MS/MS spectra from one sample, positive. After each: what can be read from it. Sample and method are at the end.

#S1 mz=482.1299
313.0556;1.00 C13H13O9+
123.0443;0.50 C7H7O2+
297.0608;0.25 C13H13O8+
447.0928;0.16 C21H19O11+ (loss of H2O + NH3)
295.0450;0.16
261.0397;0.08 C13H9O6+
277.0350;0.08 C13H9O7+
465.1014;0.07
325.0553;0.07
267.0506;0.07 C12H11O7+
Which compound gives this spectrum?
C21H24NO12+; most likely C21H20O12 as [M+NH4]+. No structure assigned. Class: Flavonoids. Retention time: 2.8 min.

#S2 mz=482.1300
313.0556;1.00 C13H13O9+
123.0444;0.46 C7H7O2+
297.0611;0.19 C13H13O8+
295.0448;0.16
447.0934;0.15 C21H19O11+ (loss of H2O + NH3)
267.0502;0.11 C12H11O7+
277.0340;0.08
465.1042;0.07 C21H21O12+ (loss of NH3)
261.0397;0.07 C13H9O6+
429.0825;0.06 C21H17O10+ (loss of 2 H2O + NH3)
Which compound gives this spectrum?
C21H24NO12+; most likely C21H20O12 as [M+NH4]+. No structure assigned. Retention time: 2.8 min.

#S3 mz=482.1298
313.0556;1.00 C13H13O9+
123.0444;0.46 C7H7O2+
297.0605;0.27
295.0450;0.16
447.0928;0.16 C21H19O11+ (loss of H2O + NH3)
267.0508;0.09 C12H11O7+
429.0822;0.08 C21H17O10+ (loss of 2 H2O + NH3)
277.0347;0.08 C13H9O7+
261.0392;0.07
279.0498;0.07
What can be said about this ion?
C21H24NO12+; most likely C21H20O12 as [M+NH4]+. No structure assigned. Retention time: 2.8 min.

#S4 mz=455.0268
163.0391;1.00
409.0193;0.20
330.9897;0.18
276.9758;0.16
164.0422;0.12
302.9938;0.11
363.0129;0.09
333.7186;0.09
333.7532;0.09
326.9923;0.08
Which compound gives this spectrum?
No confident match or formula. Retention time: 3.3 min.

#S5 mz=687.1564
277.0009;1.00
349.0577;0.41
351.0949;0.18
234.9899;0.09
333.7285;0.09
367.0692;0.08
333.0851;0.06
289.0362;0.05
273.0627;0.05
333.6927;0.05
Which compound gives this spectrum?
No annotation. Retention time: 3.4 min.

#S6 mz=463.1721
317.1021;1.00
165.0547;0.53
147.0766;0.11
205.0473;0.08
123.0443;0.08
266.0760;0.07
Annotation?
No confident match or formula. Retention time: 3.5 min.

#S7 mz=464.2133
145.0497;1.00 C6H9O4+
85.0290;0.76 C4H5O2+
127.0392;0.36 C6H7O3+
163.0602;0.35 C6H11O5+
97.0290;0.17 C5H5O2+
91.0396;0.07 C3H7O3+
109.0288;0.05 C6H5O2+
105.0705;0.05 C8H9+
285.1332;0.05
Which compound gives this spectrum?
C20H34NO11+; most likely C20H30O11 as [M+NH4]+. No structure assigned. Class: Organooxygen compounds. Retention time: 3.9 min.
Chance of each structure for C20H30O11 [M+NH4]+: OCC1OC(OCC2OC(OCCc3ccccc3)C(O)C(O)C2O)C(O)C(O)C1O 0.13; Phenethyl sophoroside, OCC1OC(OC2C(OCCc3ccccc3)OC(CO)C(O)C2O)C(O)C(O)C1O 0.07; none of these 0.80

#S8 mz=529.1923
383.1355;1.00 C18H23O9+
365.1236;0.29 C18H21O8+
263.0917;0.27 C14H15O5+
347.1131;0.16 C18H19O7+
529.1918;0.14 C24H33O13+ precursor
147.0445;0.10 C9H7O2+
233.0816;0.08 C13H13O4+
287.0921;0.08 C16H15O5+
317.1044;0.07 C17H17O6+
329.1045;0.07
Best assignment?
C24H33O13+; most likely C24H32O13 as [M+H]+. No structure assigned. Retention time: 4.1 min.

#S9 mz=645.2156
645.2158;1.00 C30H38NaO14+ precursor
483.1629;0.83 C24H28NaO9+
415.1004;0.20 C19H20NaO9+
321.1097;0.09
253.0467;0.05
185.0424;0.04 C6H10NaO5+
Which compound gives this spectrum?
C30H38NaO14+; most likely C30H38O14 as [M+Na]+. No structure assigned. Retention time: 4.4 min.

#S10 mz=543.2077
397.1496;1.00 C19H25O9+
379.1388;0.32
277.1073;0.24 C15H17O5+
361.1284;0.16 C19H21O7+
543.2067;0.12 C25H35O13+ precursor
331.1176;0.09
301.1075;0.06 C17H17O5+
343.1173;0.05
247.0968;0.04 C14H15O4+
What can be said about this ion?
C25H35O13+; most likely C25H34O13 as [M+H]+. No structure assigned. Retention time: 4.4 min.

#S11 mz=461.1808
231.0654;1.00 C13H11O4+
153.0183;0.12 C7H5O4+
243.0653;0.11
105.0340;0.08 C7H5O+
299.1254;0.05
297.0765;0.05 C17H13O5+
309.0764;0.05
255.0650;0.05
Which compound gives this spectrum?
C24H29O9+; most likely C24H28O9 as [M+H]+. No structure assigned. Class: Organooxygen compounds. Retention time: 4.4 min.

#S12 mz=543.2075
397.1498;1.00 C19H25O9+
379.1385;0.36
277.1071;0.28
361.1286;0.17 C19H21O7+
331.1180;0.14 C18H19O6+
301.1010;0.12
412.1557;0.12
319.1060;0.09
247.0973;0.08 C14H15O4+
85.0290;0.07 C4H5O2+
Best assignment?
C25H35O13+; most likely C25H34O13 as [M+H]+. No structure assigned. Retention time: 4.4 min.

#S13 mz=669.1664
303.0501;1.00 C15H11O7+
97.0289;0.91 C5H5O2+
85.0290;0.62 C4H5O2+
205.0708;0.59 C8H13O6+
127.0392;0.58 C6H7O3+
109.0288;0.53 C6H5O2+
187.0601;0.47 C8H11O5+
145.0494;0.18 C6H9O4+
139.0392;0.07 C7H7O3+
99.0447;0.07 C5H7O2+
What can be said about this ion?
C29H33O18+; most likely C29H32O18 as [M+H]+. No structure assigned. Retention time: 4.5 min.

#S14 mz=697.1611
303.0501;1.00 C15H11O7+
127.0392;0.77 C6H7O3+
145.0497;0.41 C6H9O4+
85.0290;0.40 C4H5O2+
71.0499;0.23 C4H7O+
129.0549;0.15 C6H9O3+
231.0501;0.12 C9H11O7+
69.0342;0.10 C4H5O+
97.0289;0.08 C5H5O2+
249.0605;0.08
Identity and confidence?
Composition C30H33O19+; not identified further. Retention time: 4.5 min.

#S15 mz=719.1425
719.1428;1.00 C30H32NaO19+ precursor
417.1004;0.93 C24H17O7+
373.1106;0.73
324.0241;0.25
271.0428;0.18 C9H12NaO8+
675.1537;0.16 C29H32NaO17+ (loss of CO2)
331.1001;0.14
313.0903;0.14 C12H18NaO8+
633.1445;0.13 C27H30NaO16+ (loss of C3H2O3)
325.0316;0.10
Which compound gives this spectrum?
C30H32NaO19+; most likely C30H32O19 as [M+Na]+. No structure assigned. Retention time: 4.5 min.
Chance of each structure for C30H32O19 [M+Na]+: Quercetin 3-(6''-malonylneohesperidoside), CC1OC(OC2C(Oc3c(-c4ccc(O)c(O)c4)oc4cc(O)cc(O)c4c3=O)OC(COC(=O)CC(=O)O)C(O)C2O)C(O)C(O)C1O 0.49; CC1OC(OCC2OC(Oc3c(-c4ccc(O)c(O)c4)oc4cc(O)cc(O)c4c3=O)C(O)C(OC(=O)CC(=O)O)C2O)C(O)C(O)C1O 0.19; none of these 0.32

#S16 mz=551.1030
127.0392;1.00 C6H7O3+
303.0501;0.85 C15H11O7+
145.0496;0.37 C6H9O4+
85.0290;0.18 C4H5O2+
69.0342;0.18 C4H5O+
97.0289;0.16 C5H5O2+
99.0446;0.13 C5H7O2+
231.0501;0.07 C9H11O7+
Which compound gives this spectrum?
Level 3: C24H22O15 | [M+H]+ | Quercetin 3-O-malonylglucoside or isomer | O=C(O)CC(=O)OCC1OC(Oc2c(-c3ccc(O)c(O)c3)oc3cc(O)cc(O)c3c2=O)C(O)C(O)C1O. Retention time: 4.5 min.

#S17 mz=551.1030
127.0392;1.00 C6H7O3+
303.0501;0.85 C15H11O7+
145.0497;0.37 C6H9O4+
85.0290;0.18 C4H5O2+
69.0343;0.17 C4H5O+
97.0290;0.16 C5H5O2+
99.0445;0.13 C5H7O2+
231.0499;0.06
What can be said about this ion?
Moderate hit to Quercetin 3-O-malonylglucoside, c1(O)ccc(-c2oc3cc(O)cc(O)c3c(=O)c2OC2OC(COC(=O)CC(=O)O)C(O)C(O)C2O)cc1O; C24H22O15 as [M+H]+. The formula is firmer than the structure. Retention time: 4.6 min.

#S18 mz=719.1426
719.1426;1.00 C30H32NaO19+ precursor
417.1009;0.85 C15H22NaO12+
373.1110;0.70 C14H22NaO10+
324.0242;0.27
675.1521;0.18
331.0996;0.18
633.1426;0.16
313.0892;0.16
271.0423;0.12
325.0331;0.12 C15H10NaO7+
What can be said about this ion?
C30H32NaO19+; most likely C30H32O19 as [M+Na]+. No structure assigned. Retention time: 4.6 min.
Chance of each structure for C30H32O19 [M+Na]+: Quercetin 3-(6''-malonylneohesperidoside), CC1OC(OC2C(Oc3c(-c4ccc(O)c(O)c4)oc4cc(O)cc(O)c4c3=O)OC(COC(=O)CC(=O)O)C(O)C2O)C(O)C(O)C1O 0.49; CC1OC(OCC2OC(Oc3c(-c4ccc(O)c(O)c4)oc4cc(O)cc(O)c4c3=O)C(O)C(OC(=O)CC(=O)O)C2O)C(O)C(O)C1O 0.19; none of these 0.32

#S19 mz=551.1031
127.0392;1.00 C6H7O3+
303.0501;0.84 C15H11O7+
145.0496;0.39 C6H9O4+
85.0290;0.19 C4H5O2+
69.0342;0.16 C4H5O+
97.0289;0.15 C5H5O2+
99.0445;0.12 C5H7O2+
231.0497;0.06
What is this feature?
Tentative: Quercetin 3-O-malonylglucoside (C24H22O15, [M+H]+), O=C(O)CC(=O)OCC1OC(Oc2c(-c3ccc(O)c(O)c3)oc3cc(O)cc(O)c3c2=O)C(O)C(O)C1O, or a close isomer. Retention time: 4.6 min.

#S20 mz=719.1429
417.1003;1.00 C24H17O7+
719.1428;0.96 C30H32NaO19+ precursor
373.1104;0.82 C23H17O5+
147.0444;0.40 C9H7O2+
324.0251;0.30 C15H9NaO7+•
331.1001;0.20
313.0897;0.17 C12H18NaO8+
633.1435;0.16 C27H30NaO16+ (loss of C3H2O3)
675.1556;0.13 C29H32NaO17+ (loss of CO2)
325.0328;0.12 C15H10NaO7+
What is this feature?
C30H32NaO19+; most likely C30H32O19 as [M+Na]+. No structure assigned. Retention time: 4.6 min.
Chance of each structure for C30H32O19 [M+Na]+: Quercetin 3-(6''-malonylneohesperidoside), CC1OC(OC2C(Oc3c(-c4ccc(O)c(O)c4)oc4cc(O)cc(O)c4c3=O)OC(COC(=O)CC(=O)O)C(O)C2O)C(O)C(O)C1O 0.49; CC1OC(OCC2OC(Oc3c(-c4ccc(O)c(O)c4)oc4cc(O)cc(O)c4c3=O)C(O)C(OC(=O)CC(=O)O)C2O)C(O)C(O)C1O 0.19; none of these 0.32

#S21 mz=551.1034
127.0392;1.00 C6H7O3+
303.0501;0.91 C15H11O7+
145.0497;0.38 C6H9O4+
85.0290;0.21 C4H5O2+
69.0343;0.17 C4H5O+
97.0289;0.15 C5H5O2+
99.0446;0.13 C5H7O2+
231.0501;0.07 C9H11O7+
105.0187;0.04 C3H5O4+
Annotation?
Level 2: Quercetin 3-O-malonylglucoside | C24H22O15 | [M+H]+ | O=C(O)CC(=O)OCC1OC(Oc2c(-c3ccc(O)c(O)c3)oc3cc(O)cc(O)c3c2=O)C(O)C(O)C1O No standard was run, so an isomer is possible. Retention time: 4.6 min.

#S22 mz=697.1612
303.0501;1.00 C15H11O7+
127.0392;0.77 C6H7O3+
145.0497;0.40 C6H9O4+
85.0291;0.37 C4H5O2+
71.0499;0.22 C4H7O+
129.0549;0.14 C6H9O3+
231.0502;0.14 C9H11O7+
249.0601;0.08
69.0343;0.08 C4H5O+
97.0289;0.07 C5H5O2+
What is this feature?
Composition C30H33O19+; not identified further. Retention time: 4.6 min.

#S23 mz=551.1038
127.0392;1.00 C6H7O3+
303.0501;0.94 C15H11O7+
145.0497;0.40 C6H9O4+
85.0290;0.26 C4H5O2+
69.0343;0.18 C4H5O+
97.0290;0.17 C5H5O2+
99.0445;0.12 C5H7O2+
231.0505;0.09 C9H11O7+
105.0187;0.04 C3H5O4+
What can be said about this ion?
Putatively Quercetin 3-O-malonylglucoside (C24H22O15, [M+H]+): O=C(O)CC(=O)OCC1OC(Oc2c(-c3ccc(O)c(O)c3)oc3cc(O)cc(O)c3c2=O)C(O)C(O)C1O Regioisomers cannot be ruled out by MS2. Retention time: 4.6 min.

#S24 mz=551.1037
303.0501;1.00 C15H11O7+
127.0392;0.55 C6H7O3+
145.0497;0.23 C6H9O4+
85.0290;0.15 C4H5O2+
97.0290;0.11 C5H5O2+
69.0343;0.11 C4H5O+
99.0446;0.08 C5H7O2+
231.0504;0.06 C9H11O7+
Best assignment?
[M+H]+ of Quercetin 3-O-malonylglucoside (C24H22O15); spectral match. O=C(O)CC(=O)OCC1OC(Oc2c(-c3ccc(O)c(O)c3)oc3cc(O)cc(O)c3c2=O)C(O)C(O)C1O A positional isomer or stereoisomer could give the same spectrum. Retention time: 4.6 min.

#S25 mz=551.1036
303.0501;1.00 C15H11O7+
127.0392;0.45 C6H7O3+
145.0496;0.21 C6H9O4+
85.0291;0.15 C4H5O2+
97.0289;0.11 C5H5O2+
69.0343;0.09 C4H5O+
99.0445;0.07 C5H7O2+
231.0499;0.05
What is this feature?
Neutral formula C24H22O15 ([M+H]+); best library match Quercetin 3-O-malonylglucoside, SMILES O=C(O)CC(=O)OCC1OC(Oc2c(-c3ccc(O)c(O)c3)oc3cc(O)cc(O)c3c2=O)C(O)C(O)C1O. Stereochemistry is not determined. Retention time: 4.7 min.

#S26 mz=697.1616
303.0501;1.00 C15H11O7+
127.0392;0.40 C6H7O3+
85.0290;0.26 C4H5O2+
145.0497;0.22 C6H9O4+
71.0499;0.14 C4H7O+
129.0549;0.09 C6H9O3+
231.0500;0.07 C9H11O7+
97.0290;0.05 C5H5O2+
249.0607;0.05 C9H13O8+
69.0342;0.04 C4H5O+
Annotation?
Composition C30H33O19+; not identified further. Retention time: 4.7 min.

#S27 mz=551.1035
303.0499;1.00
127.0392;0.22 C6H7O3+
85.0290;0.20 C4H5O2+
145.0496;0.19 C6H9O4+
97.0289;0.13 C5H5O2+
231.0500;0.08 C9H11O7+
69.0342;0.06 C4H5O+
159.0289;0.05 C6H7O5+
99.0445;0.05 C5H7O2+
109.0288;0.05 C6H5O2+
Best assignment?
C24H22O15, seen as [M+H]+. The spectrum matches Quercetin 3-O-malonylglucoside, O=C(O)CC(=O)OCC1OC(Oc2c(-c3ccc(O)c(O)c3)oc3cc(O)cc(O)c3c2=O)C(O)C(O)C1O (MSI level 2). Isomers are not excluded. Retention time: 4.7 min.

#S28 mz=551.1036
303.0501;1.00 C15H11O7+
127.0392;0.66 C6H7O3+
145.0497;0.64 C6H9O4+
85.0290;0.62 C4H5O2+
97.0289;0.35 C5H5O2+
231.0501;0.26 C9H11O7+
69.0343;0.15 C4H5O+
99.0446;0.12 C5H7O2+
109.0288;0.07 C6H5O2+
159.0290;0.07 C6H7O5+
Best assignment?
Putatively Quercetin 3-O-malonylglucoside (C24H22O15, [M+H]+): OC1C(COC(=O)CC(=O)O)OC(Oc2c(-c3ccc(O)c(O)c3)oc3cc(O)cc(O)c3c2=O)C(O)C1O A positional isomer or stereoisomer could give the same spectrum. Retention time: 4.7 min.

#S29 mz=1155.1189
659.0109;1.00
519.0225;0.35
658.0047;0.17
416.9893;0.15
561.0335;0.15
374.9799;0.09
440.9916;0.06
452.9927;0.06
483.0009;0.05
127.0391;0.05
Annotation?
Unknown. Retention time: 4.7 min.

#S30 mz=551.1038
303.0501;1.00 C15H11O7+
127.0392;0.87 C6H7O3+
145.0497;0.58 C6H9O4+
85.0290;0.50 C4H5O2+
97.0289;0.28 C5H5O2+
231.0500;0.22 C9H11O7+
69.0342;0.18 C4H5O+
99.0445;0.14 C5H7O2+
105.0187;0.06 C3H5O4+
109.0287;0.06 C6H5O2+
Identity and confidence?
Quercetin 3-O-malonylglucoside, C24H22O15, [M+H]+, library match (level 2). SMILES O=C(O)CC(=O)OCC1OC(Oc2c(-c3ccc(O)c(O)c3)oc3cc(O)cc(O)c3c2=O)C(O)C(O)C1O A positional isomer or stereoisomer could give the same spectrum. Retention time: 4.7 min.

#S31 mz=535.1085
127.0392;1.00 C6H7O3+
287.0551;0.89
145.0497;0.37 C6H9O4+
85.0290;0.20 C4H5O2+
69.0342;0.17 C4H5O+
97.0289;0.15 C5H5O2+
99.0446;0.13 C5H7O2+
231.0500;0.06
What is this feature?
Composition C24H23O14+; not identified further. Retention time: 4.7 min.

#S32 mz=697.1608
303.0501;1.00 C15H11O7+
127.0393;0.15 C6H7O3+
85.0290;0.14 C4H5O2+
145.0497;0.13 C6H9O4+
71.0499;0.08 C4H7O+
97.0289;0.05 C5H5O2+
129.0548;0.05 C6H9O3+
What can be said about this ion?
Composition C30H33O19+; not identified further. Retention time: 4.8 min.

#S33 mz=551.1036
303.0500;1.00
127.0392;0.98 C6H7O3+
145.0497;0.50 C6H9O4+
85.0290;0.39 C4H5O2+
97.0289;0.24 C5H5O2+
69.0342;0.17 C4H5O+
231.0502;0.16 C9H11O7+
99.0446;0.14 C5H7O2+
105.0187;0.05 C3H5O4+
Annotation?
[M+H]+ of Quercetin 3-O-malonylglucoside (C24H22O15); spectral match. O=C(O)CC(=O)OCC1OC(Oc2c(-c3ccc(O)c(O)c3)oc3cc(O)cc(O)c3c2=O)C(O)C(O)C1O Isomers are not excluded. Retention time: 4.8 min.

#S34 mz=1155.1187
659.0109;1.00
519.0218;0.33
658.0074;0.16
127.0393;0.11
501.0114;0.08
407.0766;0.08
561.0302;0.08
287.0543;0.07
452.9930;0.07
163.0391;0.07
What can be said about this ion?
Unassigned. Retention time: 4.8 min.

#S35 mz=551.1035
303.0501;1.00 C15H11O7+
127.0392;0.84 C6H7O3+
145.0497;0.53 C6H9O4+
85.0290;0.38 C4H5O2+
97.0289;0.25 C5H5O2+
231.0500;0.17 C9H11O7+
69.0343;0.17 C4H5O+
99.0445;0.11 C5H7O2+
105.0187;0.04 C3H5O4+
Identity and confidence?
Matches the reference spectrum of Quercetin 3-O-malonylglucoside. Formula C24H22O15, ion [M+H]+, structure c1(O)cc(O)cc2oc(-c3ccc(O)c(O)c3)c(OC3OC(COC(=O)CC(=O)O)C(O)C(O)C3O)c(=O)c12. A positional isomer or stereoisomer could give the same spectrum. Retention time: 4.8 min.

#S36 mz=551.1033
303.0500;1.00
127.0392;0.78 C6H7O3+
145.0496;0.47 C6H9O4+
85.0290;0.40 C4H5O2+
97.0289;0.24 C5H5O2+
231.0500;0.18 C9H11O7+
69.0342;0.14 C4H5O+
99.0445;0.10 C5H7O2+
109.0288;0.05 C6H5O2+
105.0187;0.05 C3H5O4+
Best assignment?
Quercetin 3-O-malonylglucoside, C24H22O15, [M+H]+, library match (level 2). SMILES O=C(O)CC(=O)OCC1OC(Oc2c(-c3ccc(O)c(O)c3)oc3cc(O)cc(O)c3c2=O)C(O)C(O)C1O Isomers are not excluded. Retention time: 4.8 min.

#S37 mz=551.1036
303.0500;1.00
127.0392;0.76 C6H7O3+
145.0496;0.49 C6H9O4+
85.0290;0.40 C4H5O2+
97.0289;0.24 C5H5O2+
231.0500;0.17 C9H11O7+
69.0342;0.15 C4H5O+
99.0446;0.12 C5H7O2+
105.0186;0.06 C3H5O4+
109.0289;0.06 C6H5O2+
What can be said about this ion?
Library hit: Quercetin 3-O-malonylglucoside; C24H22O15; [M+H]+; O=C(O)CC(=O)OCC1OC(Oc2c(-c3ccc(O)c(O)c3)oc3cc(O)cc(O)c3c2=O)C(O)C(O)C1O. No standard was run, so an isomer is possible. Retention time: 4.8 min.

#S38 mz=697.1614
303.0501;1.00 C15H11O7+
127.0393;0.24 C6H7O3+
85.0290;0.20 C4H5O2+
145.0497;0.17 C6H9O4+
71.0499;0.11 C4H7O+
129.0547;0.08 C6H9O3+
97.0289;0.06 C5H5O2+
231.0500;0.05
What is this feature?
Composition C30H33O19+; not identified further. Retention time: 4.8 min.

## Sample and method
Species: Hypericum perforatum
MS platform: Orbitrap Fusion
Setting: botanical garden, adult live plants
Material: leaf
Data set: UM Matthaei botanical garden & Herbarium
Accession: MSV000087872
